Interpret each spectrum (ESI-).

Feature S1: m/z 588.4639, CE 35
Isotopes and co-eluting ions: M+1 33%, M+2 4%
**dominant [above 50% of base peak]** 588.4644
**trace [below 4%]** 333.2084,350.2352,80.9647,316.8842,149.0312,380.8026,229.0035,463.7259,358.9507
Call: The ion is C33H66NO5S-. Class: Fatty Acyls. (p = 1.00). tR 259 s.

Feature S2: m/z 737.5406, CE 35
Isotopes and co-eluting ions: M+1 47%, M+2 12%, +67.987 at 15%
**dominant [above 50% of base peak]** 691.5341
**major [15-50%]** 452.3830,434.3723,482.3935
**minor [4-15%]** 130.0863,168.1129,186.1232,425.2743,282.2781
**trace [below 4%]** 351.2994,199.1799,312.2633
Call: The ion is C40H73N4O8-. (p = 0.95). tR 261 s.

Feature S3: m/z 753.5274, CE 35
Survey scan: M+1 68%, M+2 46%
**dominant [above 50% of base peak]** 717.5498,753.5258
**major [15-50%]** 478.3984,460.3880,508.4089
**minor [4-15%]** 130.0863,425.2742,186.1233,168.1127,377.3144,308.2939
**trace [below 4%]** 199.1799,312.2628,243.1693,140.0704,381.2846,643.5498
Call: No confident match or formula. tR 263 s.

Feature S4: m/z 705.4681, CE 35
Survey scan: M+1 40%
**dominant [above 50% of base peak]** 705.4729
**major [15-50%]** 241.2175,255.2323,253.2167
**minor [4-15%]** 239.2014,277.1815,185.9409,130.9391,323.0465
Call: C37H70O10P-; most likely C37H71O10P as [M-H]-. No structure assigned. Class: Glycerophospholipids. (p = 0.96). tR 269 s.

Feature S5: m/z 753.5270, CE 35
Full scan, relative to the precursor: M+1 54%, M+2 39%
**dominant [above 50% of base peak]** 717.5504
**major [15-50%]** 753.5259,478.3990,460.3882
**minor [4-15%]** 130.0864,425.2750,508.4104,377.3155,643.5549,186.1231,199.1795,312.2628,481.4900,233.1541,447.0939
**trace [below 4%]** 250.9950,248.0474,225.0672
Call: No confident match or formula. tR 270 s.

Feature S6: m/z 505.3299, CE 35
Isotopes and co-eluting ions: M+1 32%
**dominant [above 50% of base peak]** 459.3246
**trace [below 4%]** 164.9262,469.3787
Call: The ion is C33H45O4-. (p = 0.99). tR 279 s.

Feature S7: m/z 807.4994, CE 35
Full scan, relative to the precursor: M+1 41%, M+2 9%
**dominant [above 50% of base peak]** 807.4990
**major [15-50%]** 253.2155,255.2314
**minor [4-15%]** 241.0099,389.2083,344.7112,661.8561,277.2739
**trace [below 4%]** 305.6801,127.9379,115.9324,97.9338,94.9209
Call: PI 16:0_16:1, C41H77O13P, [M-H]-; phosphatidylinositol by its class-specific fragments. tR 281 s.

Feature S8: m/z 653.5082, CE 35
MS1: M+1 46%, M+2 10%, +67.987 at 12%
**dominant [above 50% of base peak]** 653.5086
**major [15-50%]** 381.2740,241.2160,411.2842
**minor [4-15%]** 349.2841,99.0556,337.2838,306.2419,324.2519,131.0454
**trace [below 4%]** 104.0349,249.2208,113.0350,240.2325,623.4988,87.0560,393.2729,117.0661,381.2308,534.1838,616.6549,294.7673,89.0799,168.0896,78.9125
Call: The ion is C37H69N2O7-. Class: Carboxylic acids and derivatives. (p = 1.00). tR 298 s.

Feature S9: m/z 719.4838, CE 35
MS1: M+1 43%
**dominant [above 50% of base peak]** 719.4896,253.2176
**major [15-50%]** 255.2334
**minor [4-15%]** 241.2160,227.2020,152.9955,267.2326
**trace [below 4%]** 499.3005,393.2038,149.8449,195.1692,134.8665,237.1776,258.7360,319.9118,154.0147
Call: Lipid: PG 16:0_16:1 (C38H73O10P, [M-H]-). Double-bond positions are not determined. tR 300 s.

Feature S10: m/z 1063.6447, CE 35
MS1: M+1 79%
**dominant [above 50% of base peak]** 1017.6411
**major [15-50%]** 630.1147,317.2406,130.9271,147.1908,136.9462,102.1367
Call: No annotation. tR 304 s.

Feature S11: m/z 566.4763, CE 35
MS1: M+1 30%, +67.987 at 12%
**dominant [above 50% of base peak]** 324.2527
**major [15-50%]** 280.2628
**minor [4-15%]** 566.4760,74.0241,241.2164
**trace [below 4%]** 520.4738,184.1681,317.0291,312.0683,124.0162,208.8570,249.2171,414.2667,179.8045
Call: C34H64NO5-; most likely C34H65NO5 as [M-H]-. No structure assigned. Class: Carboxylic acids and derivatives. (p = 0.98). tR 314 s.
Chance of each structure for C34H65NO5 [M-H]-: CC(C)CCCCCCCCCCCC(=O)OC(CCCCCCCCCCCC(C)C)CC(=O)NCC(=O)O (0.46); NAGly 15:0/17:0, CCCCCCCCCCCCCCC(=O)OC(CCCCCCCC)CCCCCCCC(=O)NCC(=O)O (0.08); not listed (0.46)

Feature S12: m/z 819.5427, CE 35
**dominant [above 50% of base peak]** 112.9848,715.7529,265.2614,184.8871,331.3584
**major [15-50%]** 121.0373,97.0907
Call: Not annotated. tR 315 s.

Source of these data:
Species: Homo sapiens
Mass spectrometer: Obitrap ID-X Tribrid
Time: 219 days post-mortem
Decomposition stage: Skeletonised
Method: HILIC, negative ESI, metabolomics
Clinical group: deceased body donor
Material: tibial bone
Project: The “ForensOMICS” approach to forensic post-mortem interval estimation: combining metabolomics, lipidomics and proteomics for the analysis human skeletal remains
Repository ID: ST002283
